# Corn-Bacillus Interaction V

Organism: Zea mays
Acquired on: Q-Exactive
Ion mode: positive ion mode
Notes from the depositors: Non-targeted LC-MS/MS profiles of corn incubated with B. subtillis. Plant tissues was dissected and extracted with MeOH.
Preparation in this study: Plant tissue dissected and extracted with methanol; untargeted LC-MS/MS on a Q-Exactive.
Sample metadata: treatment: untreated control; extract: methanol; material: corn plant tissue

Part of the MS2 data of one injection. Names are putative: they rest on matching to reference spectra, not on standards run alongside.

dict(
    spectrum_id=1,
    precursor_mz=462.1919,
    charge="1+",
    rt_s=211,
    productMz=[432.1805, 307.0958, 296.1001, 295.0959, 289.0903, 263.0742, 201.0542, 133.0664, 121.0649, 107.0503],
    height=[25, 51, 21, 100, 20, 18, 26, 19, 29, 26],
    ion=["C26H26NO5+ (CH2O lost)", "C19H15O4+ (C8H13NO2 lost)", "", "C18H15O4+ (C9H13NO2 lost)", "", "", "C12H9O3+", "", "C8H9O+", ""]
)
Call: C27H28NO6+; most likely C27H27NO6 as [M+H]+. No structure assigned. Likely class: 2-arylbenzofuran flavonoids.
Possible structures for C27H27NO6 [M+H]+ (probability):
COc1cc(C=CC(=O)NCCc2ccc(O)cc2)cc2c1OC(c1ccc(O)cc1)C2CO (in silico), p=0.15
not listed, p=0.85

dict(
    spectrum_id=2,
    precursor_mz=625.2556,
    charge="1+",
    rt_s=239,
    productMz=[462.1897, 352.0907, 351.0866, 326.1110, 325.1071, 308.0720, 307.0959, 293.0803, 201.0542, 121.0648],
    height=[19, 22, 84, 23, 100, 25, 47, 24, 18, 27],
    ion=["C27H28NO6+ (C9H9NO2 lost)", "", "C20H15O6+", "", "C19H17O5+", "", "C19H15O4+", "", "", "C8H9O+"]
)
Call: Tentative: Grossamide or its isomer (C36H36N2O8, [M+H]+), Oc1ccc(CCNC(=O)C2c3cc(C=CC(=O)NCCc4ccc(O)cc4)cc(OC)c3OC2c2ccc(O)c(OC)c2)cc1, or a close isomer. Class: Phenylpropanoids and polyketides > 2-arylbenzofuran flavonoids.

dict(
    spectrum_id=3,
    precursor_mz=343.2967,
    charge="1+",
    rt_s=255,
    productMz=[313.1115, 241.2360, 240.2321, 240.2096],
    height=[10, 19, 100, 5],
    ion=["", "", "C15H30NO+ (C4H9NO2 lost)", ""]
)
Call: The ion is C19H39N2O3+. Likely class: Carboxylic acids and derivatives.

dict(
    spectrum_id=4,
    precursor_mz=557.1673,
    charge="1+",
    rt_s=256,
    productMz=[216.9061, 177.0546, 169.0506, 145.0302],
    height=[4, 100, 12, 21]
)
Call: No confident match or formula.

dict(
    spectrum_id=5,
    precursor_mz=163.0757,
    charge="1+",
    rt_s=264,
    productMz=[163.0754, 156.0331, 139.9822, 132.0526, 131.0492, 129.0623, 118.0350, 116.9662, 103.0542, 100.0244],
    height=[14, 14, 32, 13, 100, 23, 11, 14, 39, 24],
    ion=["C10H11O2+ (precursor)", "", "", "", "C9H7O+ (CH4O lost)", "", "", "", "C8H7+ (C2H4O2 lost)", ""]
)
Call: C10H11O2+; most likely C10H10O2 as [M+H]+. No structure assigned.
Possible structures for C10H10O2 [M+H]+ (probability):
Methylcinnamate, COC(=O)C=Cc1ccccc1, p=0.26
2-Methoxy-4-allylidene-2,5-cyclohexadiene-1-one, C=CC=C1C=CC(=O)C(OC)=C1, p=0.09
methyl 2-(7-bicyclo[2.2.1]hepta-2,5-dienylidene)acetate, COC(=O)C=C1C2C=CC1C=C2, p=0.04
not listed, p=0.61

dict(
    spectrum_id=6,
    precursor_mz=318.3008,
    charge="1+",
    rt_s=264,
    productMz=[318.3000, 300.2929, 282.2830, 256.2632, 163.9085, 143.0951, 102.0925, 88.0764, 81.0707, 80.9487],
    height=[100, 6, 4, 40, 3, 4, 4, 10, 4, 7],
    ion=["C18H40NO3+ (precursor)", "", "", "C16H34NO+ (C2H6O2 lost)", "", "", "", "C4H10NO+", "C6H9+", ""]
)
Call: The ion is C18H40NO3+.

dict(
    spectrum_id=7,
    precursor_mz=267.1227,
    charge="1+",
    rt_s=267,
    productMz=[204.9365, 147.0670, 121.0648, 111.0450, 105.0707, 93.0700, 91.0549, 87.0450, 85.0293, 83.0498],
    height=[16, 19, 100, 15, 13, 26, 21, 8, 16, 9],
    ion=["", "", "C8H9O+ (C6H10O4 lost)", "C6H7O2+ (C8H12O3 lost)", "C8H9+ (C6H10O5 lost)", "C7H9+ (C7H10O5 lost)", "C7H7+ (C7H12O5 lost)", "C4H7O2+ (C10H12O3 lost)", "C4H5O2+ (C10H14O3 lost)", "C5H7O+ (C9H12O4 lost)"]
)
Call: The ion is C14H19O5+.

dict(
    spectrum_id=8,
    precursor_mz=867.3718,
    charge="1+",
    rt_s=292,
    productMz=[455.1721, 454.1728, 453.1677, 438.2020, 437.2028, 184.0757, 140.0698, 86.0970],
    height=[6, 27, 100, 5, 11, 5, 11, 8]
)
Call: Unassigned.

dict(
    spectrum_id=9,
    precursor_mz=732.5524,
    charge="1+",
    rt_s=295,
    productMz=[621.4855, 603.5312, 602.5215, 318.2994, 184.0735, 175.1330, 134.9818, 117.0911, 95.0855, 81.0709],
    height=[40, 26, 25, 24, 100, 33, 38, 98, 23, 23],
    ion=["C34H70O7P+ (C6H9NO lost)", "", "", "C18H40NO3+", "C5H15NO4P+", "C9H19O3+", "", "C6H13O2+", "C7H11+", "C6H9+"]
)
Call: Lipid: PC 32:1 (C40H78NO8P, [M+H]+). Sum composition; the individual chains are not resolved.

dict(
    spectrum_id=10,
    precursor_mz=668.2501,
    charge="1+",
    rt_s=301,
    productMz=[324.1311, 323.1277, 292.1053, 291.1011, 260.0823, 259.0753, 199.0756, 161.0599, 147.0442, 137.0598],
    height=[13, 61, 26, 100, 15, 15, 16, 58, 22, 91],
    ion=["", "C20H19O4+", "", "C19H15O3+", "C18H12O2+•", "C18H11O2+", "C13H11O2+", "C10H9O2+", "C9H7O2+", "C8H9O2+"]
)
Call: C38H38NO10+; most likely C38H34O10 as [M+NH4]+. No structure assigned. Likely class: 2-arylbenzofuran flavonoids.
Possible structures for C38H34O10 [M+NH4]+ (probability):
COc1cc(C2Oc3c(OC)cc(C=CCOC(=O)C=Cc4ccc(O)cc4)cc3C2COC(=O)C=Cc2ccc(O)cc2)ccc1O (in silico), p=0.16
COc1cc(C2Oc3c(ccc(C=CCOC(=O)C=Cc4ccc(O)cc4)c3OC)C2COC(=O)C=Cc2ccc(O)cc2)ccc1O (in silico), p=0.03
not listed, p=0.81

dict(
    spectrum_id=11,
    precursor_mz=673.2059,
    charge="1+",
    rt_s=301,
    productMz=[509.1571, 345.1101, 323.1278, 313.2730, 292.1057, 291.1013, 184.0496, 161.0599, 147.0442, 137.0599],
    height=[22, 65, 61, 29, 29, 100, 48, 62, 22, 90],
    ion=["", "C20H18NaO4+", "C20H19O4+", "", "", "C19H15O3+", "C10H9NaO2+•", "C10H9O2+", "C9H7O2+", "C8H9O2+"]
)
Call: C38H34NaO10+; most likely C38H34O10 as [M+Na]+. No structure assigned.
Possible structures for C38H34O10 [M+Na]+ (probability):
COc1cc(C2Oc3c(OC)cc(C=CCOC(=O)C=Cc4ccc(O)cc4)cc3C2COC(=O)C=Cc2ccc(O)cc2)ccc1O (in silico), p=0.11
COc1cc(C2Oc3c(ccc(C=CCOC(=O)C=Cc4ccc(O)cc4)c3OC)C2COC(=O)C=Cc2ccc(O)cc2)ccc1O (in silico), p=0.03
not listed, p=0.86

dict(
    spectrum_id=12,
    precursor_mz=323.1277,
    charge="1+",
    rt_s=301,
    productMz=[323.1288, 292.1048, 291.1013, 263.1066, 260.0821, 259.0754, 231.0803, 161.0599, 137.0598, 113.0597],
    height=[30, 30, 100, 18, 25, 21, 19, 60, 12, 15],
    ion=["C20H19O4+ (precursor)", "", "C19H15O3+ (CH4O lost)", "C18H15O2+ (C2H4O2 lost)", "C18H12O2+•", "C18H11O2+ (C2H8O2 lost)", "C17H11O+ (C3H8O3 lost)", "C10H9O2+ (C10H10O2 lost)", "C8H9O2+ (C12H10O2 lost)", "C6H9O2+"]
)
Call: The ion is C20H19O4+.

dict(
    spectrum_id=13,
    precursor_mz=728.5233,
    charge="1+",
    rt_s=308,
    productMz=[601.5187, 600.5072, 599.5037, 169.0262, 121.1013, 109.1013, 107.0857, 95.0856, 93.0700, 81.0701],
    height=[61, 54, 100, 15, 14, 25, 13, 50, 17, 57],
    ion=["C39H69O4+ (CH6NO4P lost)", "", "C39H67O4+ (CH8NO4P lost)", "C4H10O5P+", "C9H13+", "C8H13+", "C8H11+", "C7H11+", "C7H9+", "C6H9+"]
)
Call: Ion formula probably C40H75NO8P+.

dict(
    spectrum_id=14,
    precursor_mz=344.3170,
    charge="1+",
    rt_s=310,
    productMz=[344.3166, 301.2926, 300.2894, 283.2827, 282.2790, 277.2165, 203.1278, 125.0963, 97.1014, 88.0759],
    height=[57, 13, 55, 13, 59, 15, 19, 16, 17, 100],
    ion=["C20H42NO3+ (precursor)", "", "C18H38NO2+ (C2H4O lost)", "", "C18H36NO+ (C2H6O2 lost)", "", "", "C8H13O+", "C7H13+", "C4H10NO+"]
)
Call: The ion is C20H42NO3+.

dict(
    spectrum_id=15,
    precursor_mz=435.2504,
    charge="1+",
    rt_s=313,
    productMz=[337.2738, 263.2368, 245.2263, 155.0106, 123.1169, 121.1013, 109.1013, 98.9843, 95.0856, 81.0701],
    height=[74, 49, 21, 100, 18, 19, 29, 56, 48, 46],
    ion=["C21H37O3+ (H3PO4 lost)", "C18H31O+ (C3H9O6P lost)", "C18H29+ (C3H11O7P lost)", "C3H8O5P+", "C9H15+", "C9H13+", "C8H13+", "H4O4P+", "C7H11+", "C6H9+"]
)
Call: C21H40O7P+; most likely C21H39O7P as [M+H]+. No structure assigned. Likely class: Glycerophospholipids.

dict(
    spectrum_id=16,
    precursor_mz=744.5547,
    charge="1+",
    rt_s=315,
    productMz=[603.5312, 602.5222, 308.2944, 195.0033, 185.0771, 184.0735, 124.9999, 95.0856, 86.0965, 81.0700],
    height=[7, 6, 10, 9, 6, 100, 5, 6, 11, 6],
    ion=["", "", "C20H38NO+", "", "", "C5H15NO4P+", "C2H6O4P+", "C7H11+", "C5H12N+", "C6H9+"]
)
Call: The ion is C41H79NO8P+. Likely class: Glycerophospholipids.

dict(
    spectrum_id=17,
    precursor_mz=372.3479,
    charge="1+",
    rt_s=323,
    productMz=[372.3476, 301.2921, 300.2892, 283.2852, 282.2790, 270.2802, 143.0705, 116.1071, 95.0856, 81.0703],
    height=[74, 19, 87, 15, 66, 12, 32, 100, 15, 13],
    ion=["C22H46NO3+ (precursor)", "", "C18H38NO2+ (C4H8O lost)", "", "C18H36NO+ (C4H10O2 lost)", "C17H36NO+ (C5H10O2 lost)", "C7H11O3+", "C6H14NO+", "C7H11+", "C6H9+"]
)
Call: C22H46NO3+; most likely C22H45NO3 as [M+H]+. No structure assigned.

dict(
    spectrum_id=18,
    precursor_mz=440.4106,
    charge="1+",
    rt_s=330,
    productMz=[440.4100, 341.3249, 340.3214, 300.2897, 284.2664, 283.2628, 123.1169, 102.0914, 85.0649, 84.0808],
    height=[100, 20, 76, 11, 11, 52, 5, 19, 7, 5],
    ion=["C27H54NO3+ (precursor)", "", "C21H42NO2+ (C6H12O lost)", "C18H38NO2+ (C9H16O lost)", "", "C18H35O2+ (C9H19NO lost)", "C9H15+", "C5H12NO+", "C5H9O+", "C5H10N+"]
)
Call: C27H54NO3+; most likely C27H53NO3 as [M+H]+. No structure assigned.
Possible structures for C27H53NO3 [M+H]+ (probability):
CCCCCCCCCCCCCCCC(=O)OCCN1C(C)(C)CC(O)CC1(C)C (in silico), p=0.20
not listed, p=0.80

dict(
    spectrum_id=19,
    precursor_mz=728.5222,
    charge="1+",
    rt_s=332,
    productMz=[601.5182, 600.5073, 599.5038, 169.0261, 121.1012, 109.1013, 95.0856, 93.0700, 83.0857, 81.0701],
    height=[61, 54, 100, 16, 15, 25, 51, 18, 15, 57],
    ion=["C39H69O4+ (CH6NO4P lost)", "", "C39H67O4+ (CH8NO4P lost)", "C4H10O5P+", "C9H13+", "C8H13+", "C7H11+", "C7H9+", "C6H11+", "C6H9+"]
)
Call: Ion formula probably C40H75NO8P+.

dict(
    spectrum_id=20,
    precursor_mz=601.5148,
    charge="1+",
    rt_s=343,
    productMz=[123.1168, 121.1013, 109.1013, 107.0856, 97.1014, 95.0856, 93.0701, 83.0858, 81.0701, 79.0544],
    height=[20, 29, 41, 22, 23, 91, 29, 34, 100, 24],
    ion=["C9H15+", "C9H13+", "C8H13+", "C8H11+", "C7H13+", "C7H11+", "C7H9+", "C6H11+", "C6H9+", "C6H7+"]
)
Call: C39H69O4+; most likely C39H70O5 as [M+H-H2O]+. No structure assigned. Likely class: Glycerolipids.

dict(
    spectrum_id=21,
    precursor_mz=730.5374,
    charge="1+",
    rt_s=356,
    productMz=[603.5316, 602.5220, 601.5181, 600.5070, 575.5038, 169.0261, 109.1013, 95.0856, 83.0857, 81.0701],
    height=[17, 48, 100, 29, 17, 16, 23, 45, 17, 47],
    ion=["C39H71O4+ (CH6NO4P lost)", "", "C39H69O4+ (CH8NO4P lost)", "", "C37H67O4+ (C3H10NO4P lost)", "C4H10O5P+", "C8H13+", "C7H11+", "C6H11+", "C6H9+"]
)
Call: The ion is C40H77NO8P+. Likely class: Glycerophospholipids.

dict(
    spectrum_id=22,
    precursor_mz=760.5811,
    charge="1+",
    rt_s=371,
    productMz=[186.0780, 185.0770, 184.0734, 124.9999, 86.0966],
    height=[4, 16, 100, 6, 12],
    ion=["", "", "C5H15NO4P+", "C2H6O4P+", "C5H12N+"]
)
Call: PC 34:1, C42H82NO8P, [M+H]+ (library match). Belongs to phosphatidylcholine.

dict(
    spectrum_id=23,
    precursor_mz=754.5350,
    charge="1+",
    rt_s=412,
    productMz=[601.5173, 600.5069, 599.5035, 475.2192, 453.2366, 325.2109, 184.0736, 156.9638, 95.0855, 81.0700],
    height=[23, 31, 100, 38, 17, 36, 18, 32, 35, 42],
    ion=["C39H69O4+ (C3H8NO4P lost)", "", "C39H67O4+ (C3H10NO4P lost)", "", "", "", "C5H15NO4P+", "", "C7H11+", "C6H9+"]
)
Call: C42H77NO8P+; most likely C42H76NO8P as [M+H]+. No structure assigned. Likely class: Glycerophospholipids.
Possible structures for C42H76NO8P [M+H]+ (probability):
CCCCCC=CCC=CCCCCCCCC(=O)OCC(COP(=O)(O)OCCNC)OC(=O)CCCCCCCC=CCC=CCCCCC, p=0.16
not listed, p=0.84
